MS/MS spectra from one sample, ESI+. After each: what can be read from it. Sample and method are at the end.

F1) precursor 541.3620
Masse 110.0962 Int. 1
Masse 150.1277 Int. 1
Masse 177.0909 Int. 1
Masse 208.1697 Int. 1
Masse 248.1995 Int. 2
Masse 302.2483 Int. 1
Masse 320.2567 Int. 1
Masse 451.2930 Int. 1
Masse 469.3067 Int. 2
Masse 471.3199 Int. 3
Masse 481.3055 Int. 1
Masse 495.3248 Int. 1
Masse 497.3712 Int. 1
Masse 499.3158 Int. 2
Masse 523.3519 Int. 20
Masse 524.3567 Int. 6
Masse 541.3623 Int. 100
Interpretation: Ion formula probably C32H49N2O5+. (p = 0.81). Observed at 678 s.
Fragment ions: 541.3623 C32H49N2O5+ (precursor); 523.3519 C32H47N2O4+; 499.3158 C29H43N2O5+; 497.3712 C31H49N2O3+; 481.3055 C29H41N2O4+; 471.3199 C28H43N2O4+; 451.2930 C28H39N2O3+; 320.2567 C20H34NO2+; 248.1995 C16H26NO+; 208.1697 C13H22NO+; 177.0909 C11H13O2+; 150.1277 C10H16N+; 110.0962 C7H12N+

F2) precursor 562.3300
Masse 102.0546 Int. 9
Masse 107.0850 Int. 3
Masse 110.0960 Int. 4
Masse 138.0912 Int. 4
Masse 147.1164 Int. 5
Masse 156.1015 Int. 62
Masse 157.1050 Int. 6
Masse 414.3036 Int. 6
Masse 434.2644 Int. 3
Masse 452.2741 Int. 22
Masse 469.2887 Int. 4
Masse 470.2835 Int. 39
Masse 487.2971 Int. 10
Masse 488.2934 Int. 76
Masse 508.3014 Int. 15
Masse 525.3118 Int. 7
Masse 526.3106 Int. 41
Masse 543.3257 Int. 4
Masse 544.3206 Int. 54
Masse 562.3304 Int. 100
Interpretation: Level 4: C38H44NO3+. Observed at 698 s.
Fragment ions: 562.3304 C38H44NO3+ (precursor); 544.3206 C38H42NO2+; 526.3106 C38H40NO+; 488.2934 C35H38NO+; 487.2971 C36H39O+; 470.2835 C35H36N+; 469.2887 C36H37+; 156.1015 C8H14NO2+; 147.1164 C11H15+; 138.0912 C8H12NO+; 110.0960 C7H12N+; 107.0850 C8H11+; 102.0546 C4H8NO2+

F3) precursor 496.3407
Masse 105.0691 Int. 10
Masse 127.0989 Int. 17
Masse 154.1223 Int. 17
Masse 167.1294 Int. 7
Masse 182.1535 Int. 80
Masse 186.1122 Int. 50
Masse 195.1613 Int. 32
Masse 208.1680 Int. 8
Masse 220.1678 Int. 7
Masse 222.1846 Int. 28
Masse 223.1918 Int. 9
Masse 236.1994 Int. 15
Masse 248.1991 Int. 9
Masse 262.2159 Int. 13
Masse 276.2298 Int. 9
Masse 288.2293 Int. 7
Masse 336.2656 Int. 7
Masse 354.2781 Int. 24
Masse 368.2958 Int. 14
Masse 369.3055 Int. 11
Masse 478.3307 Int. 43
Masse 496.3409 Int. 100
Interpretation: The ion is C31H46NO4+. (p = 0.91). Observed at 721 s.
Fragment ions: 496.3409 C31H46NO4+ (precursor); 478.3307 C31H44NO3+; 354.2781 C24H36NO+; 262.2159 C17H28NO+; 236.1994 C15H26NO+; 222.1846 C14H24NO+; 186.1122 C9H16NO3+; 182.1535 C11H20NO+; 154.1223 C9H16NO+; 105.0691 C8H9+

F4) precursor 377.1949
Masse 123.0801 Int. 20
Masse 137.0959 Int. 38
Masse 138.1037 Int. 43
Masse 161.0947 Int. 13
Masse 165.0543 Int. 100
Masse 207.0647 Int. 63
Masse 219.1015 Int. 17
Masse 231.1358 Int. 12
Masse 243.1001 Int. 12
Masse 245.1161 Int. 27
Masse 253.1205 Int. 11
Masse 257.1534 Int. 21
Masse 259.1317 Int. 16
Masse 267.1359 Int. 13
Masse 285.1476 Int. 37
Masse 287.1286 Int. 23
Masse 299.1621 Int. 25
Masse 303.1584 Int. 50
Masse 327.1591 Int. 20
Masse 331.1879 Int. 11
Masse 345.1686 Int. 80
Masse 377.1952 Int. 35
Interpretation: C21H29O6+; most likely C21H28O6 as [M+H]+. No structure assigned. (p = 0.91). Observed at 756 s.
Fragment ions: 377.1952 C21H29O6+ (precursor); 345.1686 C20H25O5+; 327.1591 C20H23O4+; 303.1584 C18H23O4+; 285.1476 C18H21O3+; 259.1317 C16H19O3+; 257.1534 C17H21O2+; 245.1161 C15H17O3+; 243.1001 C15H15O3+; 219.1015 C13H15O3+; 207.0647 C11H11O4+; 165.0543 C9H9O3+; 161.0947 C11H13O+; 137.0959 C9H13O+; 123.0801 C8H11O+

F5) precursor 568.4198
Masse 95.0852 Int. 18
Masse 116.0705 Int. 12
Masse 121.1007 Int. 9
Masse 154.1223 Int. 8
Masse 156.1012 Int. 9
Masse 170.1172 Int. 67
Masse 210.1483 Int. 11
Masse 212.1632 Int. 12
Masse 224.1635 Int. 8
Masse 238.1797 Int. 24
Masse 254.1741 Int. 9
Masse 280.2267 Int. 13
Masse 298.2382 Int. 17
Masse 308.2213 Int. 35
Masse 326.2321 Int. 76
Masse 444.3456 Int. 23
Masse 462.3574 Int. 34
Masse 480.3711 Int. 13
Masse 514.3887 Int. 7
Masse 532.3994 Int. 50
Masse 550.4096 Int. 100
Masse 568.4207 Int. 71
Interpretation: The ion is C32H58NO7+. (p = 0.99). Observed at 777 s.
Fragment ions: 568.4207 C32H58NO7+ (precursor); 550.4096 C32H56NO6+; 532.3994 C32H54NO5+; 514.3887 C32H52NO4+; 462.3574 C28H48NO4+; 326.2321 C18H32NO4+; 308.2213 C18H30NO3+; 280.2267 C17H30NO2+; 254.1741 C14H24NO3+; 238.1797 C14H24NO2+; 224.1635 C13H22NO2+; 212.1632 C12H22NO2+; 210.1483 C12H20NO2+; 170.1172 C9H16NO2+; 156.1012 C8H14NO2+; 154.1223 C9H16NO+; 121.1007 C9H13+; 116.0705 C5H10NO2+; 95.0852 C7H11+

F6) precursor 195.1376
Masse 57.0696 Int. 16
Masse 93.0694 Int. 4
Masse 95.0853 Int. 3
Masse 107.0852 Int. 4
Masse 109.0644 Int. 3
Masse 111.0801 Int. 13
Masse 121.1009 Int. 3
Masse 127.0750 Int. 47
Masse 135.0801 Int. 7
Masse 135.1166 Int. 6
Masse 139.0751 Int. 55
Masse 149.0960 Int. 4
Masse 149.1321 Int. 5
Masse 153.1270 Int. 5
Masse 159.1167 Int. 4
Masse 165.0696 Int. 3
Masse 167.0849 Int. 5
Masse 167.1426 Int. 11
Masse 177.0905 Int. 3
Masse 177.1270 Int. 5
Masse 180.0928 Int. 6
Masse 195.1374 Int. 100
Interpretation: The ion is C12H19O2+. (p = 1.00). Observed at 822 s.
Fragment ions: 195.1374 C12H19O2+ (precursor); 177.1270 C12H17O+; 167.1426 C11H19O+; 159.1167 C12H15+; 153.1270 C10H17O+; 149.1321 C11H17+; 149.0960 C10H13O+; 139.0751 C8H11O2+; 135.1166 C10H15+; 135.0801 C9H11O+; 127.0750 C7H11O2+; 121.1009 C9H13+; 111.0801 C7H11O+; 109.0644 C7H9O+; 107.0852 C8H11+; 95.0853 C7H11+; 93.0694 C7H9+; 57.0696 C4H9+

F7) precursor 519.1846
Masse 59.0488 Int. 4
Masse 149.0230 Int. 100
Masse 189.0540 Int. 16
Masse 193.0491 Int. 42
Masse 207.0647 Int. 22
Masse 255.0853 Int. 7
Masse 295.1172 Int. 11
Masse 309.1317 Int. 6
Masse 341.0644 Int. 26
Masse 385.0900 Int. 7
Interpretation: Ion formula probably C26H31O11+. (p = 0.57). Observed at 840 s.
Fragment ions: 385.0900 C20H17O8+; 341.0644 C18H13O7+; 309.1317 C16H21O6+; 295.1172 C15H19O6+; 255.0853 C12H15O6+; 207.0647 C11H11O4+; 193.0491 C10H9O4+; 189.0540 C11H9O3+; 149.0230 C8H5O3+; 59.0488 C3H7O+

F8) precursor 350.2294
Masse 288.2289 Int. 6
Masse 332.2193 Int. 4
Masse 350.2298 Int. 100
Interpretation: C18H33NNaO4+; most likely C18H33NO4 as [M+Na]+. No structure assigned. (p = 0.99). Observed at 877 s.
Fragment ions: 350.2298 C18H33NNaO4+ (precursor); 332.2193 C18H31NNaO3+; 288.2289 C17H31NNaO+

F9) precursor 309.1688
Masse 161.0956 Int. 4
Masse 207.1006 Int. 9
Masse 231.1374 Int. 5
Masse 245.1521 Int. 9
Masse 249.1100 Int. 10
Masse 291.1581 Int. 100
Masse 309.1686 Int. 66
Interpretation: C17H25O5+; most likely C17H24O5 as [M+H]+. No structure assigned. (p = 0.96). Observed at 884 s.
Fragment ions: 309.1686 C17H25O5+ (precursor); 291.1581 C17H23O4+; 245.1521 C16H21O2+; 231.1374 C15H19O2+; 207.1006 C12H15O3+; 161.0956 C11H13O+

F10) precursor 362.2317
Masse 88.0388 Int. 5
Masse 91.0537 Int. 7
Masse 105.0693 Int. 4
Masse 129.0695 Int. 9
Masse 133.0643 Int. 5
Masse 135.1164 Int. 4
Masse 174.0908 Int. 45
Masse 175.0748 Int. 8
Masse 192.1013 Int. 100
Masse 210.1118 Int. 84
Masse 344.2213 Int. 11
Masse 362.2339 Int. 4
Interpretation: C21H32NO4+; most likely C21H31NO4 as [M+H]+. No structure assigned. (p = 0.72). Observed at 917 s.
Fragment ions: 362.2339 C21H32NO4+ (precursor); 344.2213 C21H30NO3+; 210.1118 C11H16NO3+; 192.1013 C11H14NO2+; 175.0748 C11H11O2+; 174.0908 C11H12NO+; 135.1164 C10H15+; 133.0643 C9H9O+; 129.0695 C10H9+; 105.0693 C8H9+; 91.0537 C7H7+; 88.0388 C3H6NO2+

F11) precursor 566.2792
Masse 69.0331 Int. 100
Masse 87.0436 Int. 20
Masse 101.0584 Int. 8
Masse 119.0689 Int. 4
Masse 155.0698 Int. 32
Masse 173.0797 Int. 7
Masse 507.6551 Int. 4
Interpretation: C25H44NO13+; most likely C25H40O13 as [M+NH4]+. No structure assigned. Class: Carboxylic acids and derivatives. (p = 0.96). Observed at 925 s.
Ranked candidates for C25H40O13 [M+NH4]+: 20% COC(=O)CC(C)OC(=O)CC(C)OC(=O)CC(C)OC(=O)CC(C)OC(=O)CC(C)OC(=O)CC(C)O (in silico); 80% something else
Fragment ions: 173.0797 C8H13O4+; 155.0698 C8H11O3+; 87.0436 C4H7O2+; 69.0331 C4H5O+

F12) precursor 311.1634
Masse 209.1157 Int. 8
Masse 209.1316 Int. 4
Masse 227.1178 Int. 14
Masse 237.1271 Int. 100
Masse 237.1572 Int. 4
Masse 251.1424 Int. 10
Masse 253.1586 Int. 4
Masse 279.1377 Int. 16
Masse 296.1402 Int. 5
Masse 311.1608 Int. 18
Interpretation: The ion is C20H23O3+. (p = 1.00). Observed at 970 s.
Fragment ions: 311.1608 C20H23O3+ (precursor); 279.1377 C19H19O2+; 253.1586 C18H21O+; 251.1424 C18H19O+; 237.1271 C17H17O+; 209.1316 C16H17+; 209.1157 C12H17O3+

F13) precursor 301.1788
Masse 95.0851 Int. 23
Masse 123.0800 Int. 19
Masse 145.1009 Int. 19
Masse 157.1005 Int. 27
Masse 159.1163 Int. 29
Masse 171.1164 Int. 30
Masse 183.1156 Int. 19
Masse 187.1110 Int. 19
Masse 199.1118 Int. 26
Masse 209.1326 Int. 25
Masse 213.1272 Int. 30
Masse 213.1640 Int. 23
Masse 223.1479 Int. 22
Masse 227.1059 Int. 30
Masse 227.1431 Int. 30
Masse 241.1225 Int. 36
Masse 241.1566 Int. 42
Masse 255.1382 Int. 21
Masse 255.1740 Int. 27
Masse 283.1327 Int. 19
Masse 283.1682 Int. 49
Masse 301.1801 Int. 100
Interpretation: The ion is C19H25O3+. (p = 1.00). Observed at 977 s.
Fragment ions: 301.1801 C19H25O3+ (precursor); 283.1682 C19H23O2+; 255.1740 C18H23O+; 255.1382 C17H19O2+; 241.1225 C16H17O2+; 227.1431 C16H19O+; 227.1059 C15H15O2+; 223.1479 C17H19+; 213.1640 C16H21+; 213.1272 C15H17O+; 209.1326 C16H17+; 199.1118 C14H15O+; 187.1110 C13H15O+; 183.1156 C14H15+; 171.1164 C13H15+; 159.1163 C12H15+; 157.1005 C12H13+; 145.1009 C11H13+; 123.0800 C8H11O+; 95.0851 C7H11+

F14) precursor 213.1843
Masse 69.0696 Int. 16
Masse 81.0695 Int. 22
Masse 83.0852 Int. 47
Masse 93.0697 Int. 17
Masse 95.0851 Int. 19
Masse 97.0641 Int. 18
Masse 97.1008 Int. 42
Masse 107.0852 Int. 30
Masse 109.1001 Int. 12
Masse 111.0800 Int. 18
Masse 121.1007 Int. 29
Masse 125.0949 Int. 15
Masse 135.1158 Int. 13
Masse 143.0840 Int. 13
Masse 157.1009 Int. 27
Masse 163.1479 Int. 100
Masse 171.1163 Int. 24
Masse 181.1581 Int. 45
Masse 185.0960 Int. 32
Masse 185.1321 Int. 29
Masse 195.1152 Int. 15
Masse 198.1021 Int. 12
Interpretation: The ion is C13H25O2+. (p = 1.00). Observed at 1023 s.
Ranked candidates for C13H26O3 [M+H-H2O]+: 7% methyl 5-hydroxydodecanoate, CCCCCCCC(O)CCCC(=O)OC; 5% methyl 10-hydroxydodecanoate, CCC(O)CCCCCCCCC(=O)OC; 3% methyl 4-hydroxydodecanoate, CCCCCCCCC(O)CCC(=O)OC; 85% something else
Fragment ions: 181.1581 C12H21O+; 163.1479 C12H19+; 135.1158 C10H15+; 125.0949 C8H13O+; 111.0800 C7H11O+; 109.1001 C8H13+; 107.0852 C8H11+; 97.1008 C7H13+; 97.0641 C6H9O+; 95.0851 C7H11+; 93.0697 C7H9+; 83.0852 C6H11+; 81.0695 C6H9+; 69.0696 C5H9+

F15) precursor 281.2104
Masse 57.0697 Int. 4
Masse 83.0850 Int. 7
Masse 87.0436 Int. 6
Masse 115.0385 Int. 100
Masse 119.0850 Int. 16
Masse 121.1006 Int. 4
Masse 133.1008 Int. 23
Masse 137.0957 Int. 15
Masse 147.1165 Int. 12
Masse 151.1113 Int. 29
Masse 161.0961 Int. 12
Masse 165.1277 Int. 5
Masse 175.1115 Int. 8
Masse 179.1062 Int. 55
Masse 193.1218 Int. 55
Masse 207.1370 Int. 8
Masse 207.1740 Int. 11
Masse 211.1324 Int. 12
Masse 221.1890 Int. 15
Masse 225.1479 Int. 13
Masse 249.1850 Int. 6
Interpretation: The ion is C17H29O3+. (p = 0.96). Observed at 1029 s.
Fragment ions: 249.1850 C16H25O2+; 225.1479 C13H21O3+; 221.1890 C15H25O+; 211.1324 C12H19O3+; 207.1740 C14H23O+; 207.1370 C13H19O2+; 193.1218 C12H17O2+; 179.1062 C11H15O2+; 165.1277 C11H17O+; 151.1113 C10H15O+; 147.1165 C11H15+; 137.0957 C9H13O+; 133.1008 C10H13+; 121.1006 C9H13+; 119.0850 C9H11+; 115.0385 C5H7O3+; 87.0436 C4H7O2+; 83.0850 C6H11+; 57.0697 C4H9+

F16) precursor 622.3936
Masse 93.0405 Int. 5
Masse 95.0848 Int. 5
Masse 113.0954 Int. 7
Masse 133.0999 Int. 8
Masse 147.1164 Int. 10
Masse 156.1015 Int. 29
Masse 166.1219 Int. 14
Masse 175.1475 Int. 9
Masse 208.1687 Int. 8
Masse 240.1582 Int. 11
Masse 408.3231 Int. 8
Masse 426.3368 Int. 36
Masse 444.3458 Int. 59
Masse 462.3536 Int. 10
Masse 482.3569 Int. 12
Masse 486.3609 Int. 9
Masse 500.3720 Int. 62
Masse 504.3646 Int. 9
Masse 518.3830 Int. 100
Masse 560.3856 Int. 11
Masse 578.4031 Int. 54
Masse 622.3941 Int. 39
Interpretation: The ion is C34H56NO9+. (p = 0.94). Observed at 1052 s.
Fragment ions: 622.3941 C34H56NO9+ (precursor); 578.4031 C33H56NO7+; 518.3830 C31H52NO5+; 500.3720 C31H50NO4+; 444.3458 C28H46NO3+; 426.3368 C28H44NO2+; 240.1582 C13H22NO3+; 208.1687 C13H22NO+; 175.1475 C13H19+; 166.1219 C10H16NO+; 156.1015 C8H14NO2+; 147.1164 C11H15+; 133.0999 C10H13+; 113.0954 C7H13O+; 95.0848 C7H11+

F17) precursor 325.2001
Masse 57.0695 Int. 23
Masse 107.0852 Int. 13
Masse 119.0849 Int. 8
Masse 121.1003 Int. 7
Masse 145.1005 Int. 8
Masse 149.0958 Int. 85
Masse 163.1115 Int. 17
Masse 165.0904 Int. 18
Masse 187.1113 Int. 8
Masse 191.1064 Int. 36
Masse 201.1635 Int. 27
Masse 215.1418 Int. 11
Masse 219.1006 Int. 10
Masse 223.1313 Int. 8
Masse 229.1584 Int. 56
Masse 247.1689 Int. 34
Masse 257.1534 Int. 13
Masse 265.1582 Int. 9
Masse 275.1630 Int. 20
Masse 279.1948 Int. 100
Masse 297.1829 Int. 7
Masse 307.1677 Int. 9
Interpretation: The ion is C18H29O5+. (p = 1.00). Observed at 1057 s.
Fragment ions: 279.1948 C17H27O3+; 275.1630 C17H23O3+; 257.1534 C17H21O2+; 247.1689 C16H23O2+; 229.1584 C16H21O+; 223.1313 C13H19O3+; 215.1418 C15H19O+; 201.1635 C15H21+; 191.1064 C12H15O2+; 165.0904 C10H13O2+; 163.1115 C11H15O+; 149.0958 C10H13O+; 145.1005 C11H13+; 121.1003 C9H13+; 119.0849 C9H11+; 107.0852 C8H11+; 57.0695 C4H9+

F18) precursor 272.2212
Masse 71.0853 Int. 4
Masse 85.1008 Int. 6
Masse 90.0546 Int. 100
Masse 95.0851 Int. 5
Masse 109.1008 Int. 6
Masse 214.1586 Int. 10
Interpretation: C15H30NO3+; most likely C15H29NO3 as [M+H]+. No structure assigned. (p = 0.95). Observed at 1092 s.
Fragment ions: 109.1008 C8H13+; 95.0851 C7H11+; 90.0546 C3H8NO2+; 85.1008 C6H13+; 71.0853 C5H11+

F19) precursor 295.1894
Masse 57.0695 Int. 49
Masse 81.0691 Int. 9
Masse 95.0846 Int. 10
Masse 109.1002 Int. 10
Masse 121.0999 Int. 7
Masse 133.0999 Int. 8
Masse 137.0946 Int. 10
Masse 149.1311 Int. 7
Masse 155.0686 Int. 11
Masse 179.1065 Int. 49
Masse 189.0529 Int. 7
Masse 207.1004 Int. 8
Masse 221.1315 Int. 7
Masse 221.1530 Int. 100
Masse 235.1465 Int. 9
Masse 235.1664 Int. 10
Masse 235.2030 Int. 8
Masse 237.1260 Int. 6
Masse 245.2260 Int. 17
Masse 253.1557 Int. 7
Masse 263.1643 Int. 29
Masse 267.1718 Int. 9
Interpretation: The ion is C17H27O4+. (p = 0.98). Observed at 1164 s.
Fragment ions: 263.1643 C16H23O3+; 221.1530 C14H21O2+; 207.1004 C12H15O3+; 179.1065 C11H15O2+; 149.1311 C11H17+; 133.0999 C10H13+; 121.0999 C9H13+; 109.1002 C8H13+; 95.0846 C7H11+; 81.0691 C6H9+; 57.0695 C4H9+

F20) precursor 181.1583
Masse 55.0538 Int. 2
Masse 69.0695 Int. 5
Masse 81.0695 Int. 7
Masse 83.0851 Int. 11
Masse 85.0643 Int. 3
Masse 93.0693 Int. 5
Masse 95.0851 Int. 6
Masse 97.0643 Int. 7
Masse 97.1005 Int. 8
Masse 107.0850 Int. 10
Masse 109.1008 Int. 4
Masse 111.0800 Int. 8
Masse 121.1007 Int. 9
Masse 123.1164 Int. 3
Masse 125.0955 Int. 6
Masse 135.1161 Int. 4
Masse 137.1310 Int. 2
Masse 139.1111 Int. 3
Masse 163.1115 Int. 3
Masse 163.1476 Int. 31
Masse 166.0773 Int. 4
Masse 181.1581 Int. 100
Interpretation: The ion is C12H21O+. (p = 1.00). Observed at 1164 s.
Fragment ions: 181.1581 C12H21O+ (precursor); 163.1476 C12H19+; 139.1111 C9H15O+; 135.1161 C10H15+; 125.0955 C8H13O+; 123.1164 C9H15+; 121.1007 C9H13+; 111.0800 C7H11O+; 109.1008 C8H13+; 107.0850 C8H11+; 97.1005 C7H13+; 97.0643 C6H9O+; 95.0851 C7H11+; 93.0693 C7H9+; 85.0643 C5H9O+; 83.0851 C6H11+; 81.0695 C6H9+; 69.0695 C5H9+; 55.0538 C4H7+

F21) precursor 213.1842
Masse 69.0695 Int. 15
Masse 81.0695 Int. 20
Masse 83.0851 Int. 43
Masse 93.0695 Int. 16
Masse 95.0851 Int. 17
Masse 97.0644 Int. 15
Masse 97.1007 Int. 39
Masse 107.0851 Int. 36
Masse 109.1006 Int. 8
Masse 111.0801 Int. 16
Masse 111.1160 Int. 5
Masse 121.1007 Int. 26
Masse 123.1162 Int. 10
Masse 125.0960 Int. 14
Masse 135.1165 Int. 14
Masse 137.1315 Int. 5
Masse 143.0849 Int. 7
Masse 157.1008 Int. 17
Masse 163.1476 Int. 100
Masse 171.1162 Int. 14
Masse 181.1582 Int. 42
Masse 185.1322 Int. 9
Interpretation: The ion is C13H25O2+. (p = 1.00). Observed at 1165 s.
Ranked candidates for C13H26O3 [M+H-H2O]+: 7% methyl 5-hydroxydodecanoate, CCCCCCCC(O)CCCC(=O)OC; 5% methyl 10-hydroxydodecanoate, CCC(O)CCCCCCCCC(=O)OC; 3% methyl 4-hydroxydodecanoate, CCCCCCCCC(O)CCC(=O)OC; 85% something else
Fragment ions: 181.1582 C12H21O+; 163.1476 C12H19+; 137.1315 C10H17+; 135.1165 C10H15+; 125.0960 C8H13O+; 123.1162 C9H15+; 111.1160 C8H15+; 111.0801 C7H11O+; 109.1006 C8H13+; 107.0851 C8H11+; 97.1007 C7H13+; 97.0644 C6H9O+; 95.0851 C7H11+; 93.0695 C7H9+; 83.0851 C6H11+; 81.0695 C6H9+; 69.0695 C5H9+

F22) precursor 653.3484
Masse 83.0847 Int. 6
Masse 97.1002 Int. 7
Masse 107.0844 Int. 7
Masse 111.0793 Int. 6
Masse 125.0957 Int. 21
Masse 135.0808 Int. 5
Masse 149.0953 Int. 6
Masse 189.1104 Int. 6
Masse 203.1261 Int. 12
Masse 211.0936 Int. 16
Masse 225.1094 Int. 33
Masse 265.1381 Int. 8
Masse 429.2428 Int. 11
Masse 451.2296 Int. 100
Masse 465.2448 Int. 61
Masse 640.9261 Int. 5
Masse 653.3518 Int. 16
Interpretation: C32H54NaO12+; most likely C32H54O12 as [M+Na]+. No structure assigned. (p = 0.95). Observed at 1210 s.
Fragment ions: 653.3518 C32H54NaO12+ (precursor); 465.2448 C23H38NaO8+; 451.2296 C22H36NaO8+; 225.1094 C10H18NaO4+; 211.0936 C9H16NaO4+; 149.0953 C10H13O+; 135.0808 C9H11O+; 125.0957 C8H13O+; 111.0793 C7H11O+; 107.0844 C8H11+; 97.1002 C7H13+; 83.0847 C6H11+

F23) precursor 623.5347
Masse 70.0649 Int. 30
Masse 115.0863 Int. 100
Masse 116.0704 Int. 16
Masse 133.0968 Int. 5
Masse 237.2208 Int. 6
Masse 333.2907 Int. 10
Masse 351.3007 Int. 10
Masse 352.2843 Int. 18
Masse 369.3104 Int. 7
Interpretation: C37H71N2O5+; most likely C37H70N2O5 as [M+H]+. No structure assigned. Class: Carboxylic acids and derivatives. (p = 0.97). Observed at 1216 s.
Ranked candidates for C37H70N2O5 [M+H]+: 12% CCCCCCC=CCCCCCCCC(=O)OC(CCCCCCCCCCCCC)CC(=O)NC(CCCN)C(=O)O (in silico); 10% CCCCCCC=CCCCCCCCC(=O)OC(CCCCCCCC)CCCCCCC(=O)NC(CCCN)C(=O)O; 3% CCCCCCC=CCCCCCCCC(=O)OC(CCCCCCC)CCCCCCCC(=O)NC(CCCN)C(=O)O (in silico); 75% something else
Fragment ions: 369.3104 C21H41N2O3+; 352.2843 C21H38NO3+; 351.3007 C21H39N2O2+; 237.2208 C16H29O+; 133.0968 C5H13N2O2+; 116.0704 C5H10NO2+; 115.0863 C5H11N2O+; 70.0649 C4H8N+

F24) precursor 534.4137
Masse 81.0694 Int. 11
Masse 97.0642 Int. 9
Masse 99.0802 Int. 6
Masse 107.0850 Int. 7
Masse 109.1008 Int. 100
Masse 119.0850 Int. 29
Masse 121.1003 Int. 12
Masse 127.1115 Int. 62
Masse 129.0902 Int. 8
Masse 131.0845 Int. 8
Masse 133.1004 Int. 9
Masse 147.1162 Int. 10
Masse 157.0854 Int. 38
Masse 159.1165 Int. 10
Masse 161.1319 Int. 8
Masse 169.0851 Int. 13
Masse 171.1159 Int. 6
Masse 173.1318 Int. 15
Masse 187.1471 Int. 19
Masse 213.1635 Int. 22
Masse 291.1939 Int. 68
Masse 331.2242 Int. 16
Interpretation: The ion is C32H56NO5+. (p = 0.99). Observed at 1299 s.
Fragment ions: 291.1939 C18H27O3+; 213.1635 C16H21+; 187.1471 C14H19+; 173.1318 C13H17+; 171.1159 C13H15+; 169.0851 C9H13O3+; 161.1319 C12H17+; 159.1165 C12H15+; 157.0854 C8H13O3+; 147.1162 C11H15+; 133.1004 C10H13+; 131.0845 C10H11+; 129.0902 C7H13O2+; 127.1115 C8H15O+; 121.1003 C9H13+; 119.0850 C9H11+; 109.1008 C8H13+; 107.0850 C8H11+; 99.0802 C6H11O+; 97.0642 C6H9O+; 81.0694 C6H9+

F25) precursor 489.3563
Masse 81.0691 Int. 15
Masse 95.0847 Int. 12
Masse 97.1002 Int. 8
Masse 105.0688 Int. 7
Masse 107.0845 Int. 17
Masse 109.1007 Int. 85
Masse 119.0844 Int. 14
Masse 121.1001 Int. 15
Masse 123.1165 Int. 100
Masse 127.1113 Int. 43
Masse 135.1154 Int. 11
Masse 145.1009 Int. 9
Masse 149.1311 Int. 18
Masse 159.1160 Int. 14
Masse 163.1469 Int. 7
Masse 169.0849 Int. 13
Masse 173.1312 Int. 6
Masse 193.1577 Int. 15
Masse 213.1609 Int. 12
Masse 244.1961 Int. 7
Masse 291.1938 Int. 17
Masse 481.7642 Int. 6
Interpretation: The ion is C30H49O5+. (p = 1.00). Observed at 1301 s.
Fragment ions: 291.1938 C18H27O3+; 193.1577 C13H21O+; 173.1312 C13H17+; 169.0849 C9H13O3+; 163.1469 C12H19+; 159.1160 C12H15+; 145.1009 C11H13+; 127.1113 C8H15O+; 123.1165 C9H15+; 121.1001 C9H13+; 119.0844 C9H11+; 109.1007 C8H13+; 107.0845 C8H11+; 105.0688 C8H9+; 97.1002 C7H13+; 95.0847 C7H11+; 81.0691 C6H9+

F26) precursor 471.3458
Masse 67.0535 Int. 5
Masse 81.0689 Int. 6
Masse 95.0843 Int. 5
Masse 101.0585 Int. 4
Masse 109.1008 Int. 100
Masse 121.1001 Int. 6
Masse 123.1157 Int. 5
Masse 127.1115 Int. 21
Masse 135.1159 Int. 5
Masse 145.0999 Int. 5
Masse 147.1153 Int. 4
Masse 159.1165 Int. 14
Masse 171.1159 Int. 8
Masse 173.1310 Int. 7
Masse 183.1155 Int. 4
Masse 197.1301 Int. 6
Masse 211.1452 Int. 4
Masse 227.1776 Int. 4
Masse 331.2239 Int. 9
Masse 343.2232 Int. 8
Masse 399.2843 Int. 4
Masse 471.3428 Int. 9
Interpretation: The ion is C30H47O4+. (p = 1.00). Observed at 1301 s.
Fragment ions: 471.3428 C30H47O4+ (precursor); 183.1155 C14H15+; 171.1159 C13H15+; 159.1165 C12H15+; 145.0999 C11H13+; 135.1159 C10H15+; 127.1115 C8H15O+; 123.1157 C9H15+; 121.1001 C9H13+; 109.1008 C8H13+; 101.0585 C5H9O2+; 81.0689 C6H9+; 67.0535 C5H7+

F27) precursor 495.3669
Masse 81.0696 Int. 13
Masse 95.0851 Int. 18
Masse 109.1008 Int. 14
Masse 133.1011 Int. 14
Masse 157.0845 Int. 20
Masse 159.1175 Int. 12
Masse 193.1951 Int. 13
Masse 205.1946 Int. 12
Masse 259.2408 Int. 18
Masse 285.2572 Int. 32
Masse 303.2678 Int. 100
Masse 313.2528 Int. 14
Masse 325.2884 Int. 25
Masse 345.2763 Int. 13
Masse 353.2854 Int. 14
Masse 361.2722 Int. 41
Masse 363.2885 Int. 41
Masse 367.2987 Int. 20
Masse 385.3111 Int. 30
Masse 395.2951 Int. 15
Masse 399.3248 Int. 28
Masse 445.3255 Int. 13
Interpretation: C29H51O6+; most likely C29H50O6 as [M+H]+. No structure assigned. (p = 0.92). Observed at 1314 s.
Fragment ions: 399.3248 C27H43O2+; 367.2987 C26H39O+; 363.2885 C23H39O3+; 361.2722 C23H37O3+; 303.2678 C21H35O+; 285.2572 C21H33+; 259.2408 C19H31+; 205.1946 C15H25+; 193.1951 C14H25+; 133.1011 C10H13+; 109.1008 C8H13+; 95.0851 C7H11+; 81.0696 C6H9+

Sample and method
Source given for the study: environmental samples
Acquired on: Q Exactive
Preparation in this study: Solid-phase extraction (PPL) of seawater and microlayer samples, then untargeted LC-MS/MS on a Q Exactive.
Run details: material: dissolved organic matter; setting: seaspray mesocosm; extract: solid-phase extraction (PPL)
Study: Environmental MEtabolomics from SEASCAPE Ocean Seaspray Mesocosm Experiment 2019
